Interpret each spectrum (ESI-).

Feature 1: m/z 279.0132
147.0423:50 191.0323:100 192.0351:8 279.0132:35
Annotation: Likely formula C12H8O8 ([M-H]-, ion C12H7O8-). (p = 0.99).
Structure candidates for C12H8O8 [M-H]-, most likely first: cubane-1,3,5,7-tetracarboxylic acid, O=C(O)C12C3C4(C(=O)O)C1C1(C(=O)O)C2C3(C(=O)O)C41, p=10%; O=C(O)C(C(=O)O)=c1ccc(=C(C(=O)O)C(=O)O)cc1, p=8%; cubane-1,2,3,7-tetracarboxylic acid, O=C(O)C12C3C4C1C1(C(=O)O)C2C3(C(=O)O)C41C(=O)O, p=7%; O=C(O)C=Cc1cc(C(=O)O)c(C(=O)O)cc1C(=O)O (in silico), p=3%; O=C(O)c1c2c(C(=O)O)c(C(=O)O)c(c1C(=O)O)CC2 (in silico), p=3%; not listed, p=69%
Assigned peaks: 191.0323 C10H7O4-; 279.0132 C12H7O8- (precursor)

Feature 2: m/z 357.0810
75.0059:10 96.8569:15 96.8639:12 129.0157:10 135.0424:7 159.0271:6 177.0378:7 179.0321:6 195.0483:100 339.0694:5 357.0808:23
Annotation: Likely formula C15H18O10 ([M-H]-, ion C15H17O10-). (p = 0.96). Collision energy 30.
Structure candidates for C15H18O10 [M-H]-, most likely first: O=C(C=Cc1ccc(O)c(O)c1)OC(C(=O)O)C(O)C(O)C(O)CO (in silico), p=12%; O=C(C=Cc1ccc(O)c(O)c1)OCC(O)C(O)C(O)C(O)C(=O)O (in silico), p=7%; O=C(C=Cc1ccc(O)c(O)c1)OC(=O)C(O)C(O)C(O)C(O)CO, p=4%; not listed, p=77%
Assigned peaks: 159.0271 C6H7O5-; 177.0378 C6H9O6-; 179.0321 C9H7O4-; 195.0483 C6H11O7-; 339.0694 C15H15O9-; 357.0808 C15H17O10- (precursor)

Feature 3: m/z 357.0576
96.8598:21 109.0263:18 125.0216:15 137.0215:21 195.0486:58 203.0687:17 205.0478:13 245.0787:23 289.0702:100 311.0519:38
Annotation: The ion is C16H14NaO8-. This ion alone may not settle the call. (p = 0.95). Collision energy 30.
Assigned peaks: 109.0263 C4H6NaO2-; 125.0216 C4H6NaO3-; 137.0215 C5H6NaO3-; 203.0687 C12H11O3-; 205.0478 C11H9O4-; 289.0702 C15H13O6-; 311.0519 C15H12NaO6-

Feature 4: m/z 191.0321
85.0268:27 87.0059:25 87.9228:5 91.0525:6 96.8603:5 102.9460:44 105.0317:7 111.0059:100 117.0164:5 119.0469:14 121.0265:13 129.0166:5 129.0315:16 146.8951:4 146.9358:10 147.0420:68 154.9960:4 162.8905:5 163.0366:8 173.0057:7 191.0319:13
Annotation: No annotation. Collision energy 30.

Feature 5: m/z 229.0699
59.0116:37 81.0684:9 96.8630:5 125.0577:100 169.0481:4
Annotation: No confident match or formula. Collision energy 30.

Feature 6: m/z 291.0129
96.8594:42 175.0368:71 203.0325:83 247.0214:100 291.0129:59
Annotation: Likely formula C13H8O8 ([M-H]-, ion C13H7O8-). (p = 0.99). Collision energy 30.
Structure candidates for C13H8O8 [M-H]-, most likely first: O=C(O)Cc1c2c3c(cc(O)c(O)c3oc1=O)C(=O)OC2, p=11%; Brevifolincarboxylic acid, O=C1CC(C(=O)O)c2c1oc(=O)c1cc(O)c(O)c(O)c21, p=5%; not listed, p=84%
Assigned peaks: 203.0325 C11H7O4-; 247.0214 C12H7O6-; 291.0129 C13H7O8- (precursor)

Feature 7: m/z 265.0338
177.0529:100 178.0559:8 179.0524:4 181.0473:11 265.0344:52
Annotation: The ion is C12H9O7-. (p = 0.96).
Assigned peaks: 177.0529 C10H9O3-; 265.0344 C12H9O7- (precursor)

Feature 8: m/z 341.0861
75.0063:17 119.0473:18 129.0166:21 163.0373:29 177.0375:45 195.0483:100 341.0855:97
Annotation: Likely formula C15H18O9 ([M-H]-, ion C15H17O9-). (p = 0.97). Collision energy 30.
Structure candidates for C15H18O9 [M-H]-, most likely first: O=C(C=Cc1ccc(O)cc1)OC(C(=O)O)C(O)C(O)C(O)CO (in silico), p=12%; O=C(C=Cc1ccc(O)cc1)OCC(O)C(O)C(O)C(O)C(=O)O (in silico), p=3%; not listed, p=85%
Assigned peaks: 163.0373 C9H7O3-; 177.0375 C6H9O6-; 195.0483 C6H11O7-; 341.0855 C15H17O9- (precursor)

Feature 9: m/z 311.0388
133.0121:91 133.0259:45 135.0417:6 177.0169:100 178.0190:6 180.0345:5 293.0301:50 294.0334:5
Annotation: The ion is C13H11O9-. (p = 0.99).
Assigned peaks: 133.0121 C4H5O5-; 177.0169 C9H5O4-

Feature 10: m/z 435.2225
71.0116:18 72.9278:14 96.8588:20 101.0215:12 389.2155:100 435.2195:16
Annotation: The ion is C20H35O10-. (p = 0.99). Collision energy 30.
Assigned peaks: 389.2155 C19H33O8-; 435.2195 C20H35O10- (precursor)

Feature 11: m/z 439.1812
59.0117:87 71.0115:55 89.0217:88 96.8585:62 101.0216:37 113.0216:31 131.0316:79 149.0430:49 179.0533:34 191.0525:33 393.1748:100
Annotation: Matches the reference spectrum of 3-Hexenylvicianoside. Formula C17H30O10, ion [M+HCOO]-, structure CCC=CCCOC1OC(COC2OCC(O)C(O)C2O)C(O)C(O)C1O. Isomers are not excluded. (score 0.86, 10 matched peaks). Collision energy 30.
Assigned peaks: 149.0430 C5H9O5-; 179.0533 C6H11O6-; 393.1748 C17H29O10-

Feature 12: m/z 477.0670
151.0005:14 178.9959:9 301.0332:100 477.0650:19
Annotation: [M-H]- of C21H18O13: Quercetin-3-O-glucuronide, O=C(O)C1OC(Oc2c(-c3ccc(O)c(O)c3)oc3cc(O)cc(O)c3c2=O)C(O)C(O)C1O, or an isomer much like it. (p = 0.97). Collision energy 30.
Structure candidates for C21H18O13 [M-H]-, most likely first: Quercetin-3-O-glucuronide, O=C(O)C1OC(Oc2c(-c3ccc(O)c(O)c3)oc3cc(O)cc(O)c3c2=O)C(O)C(O)C1O, p=32%; quercetin-3'-glucuronide, O=C(O)C1OC(Oc2cc(-c3oc4cc(O)cc(O)c4c(=O)c3O)ccc2O)C(O)C(O)C1O, p=4%; not listed, p=64%
Assigned peaks: 301.0332 C15H9O7-; 477.0650 C21H17O13- (precursor)
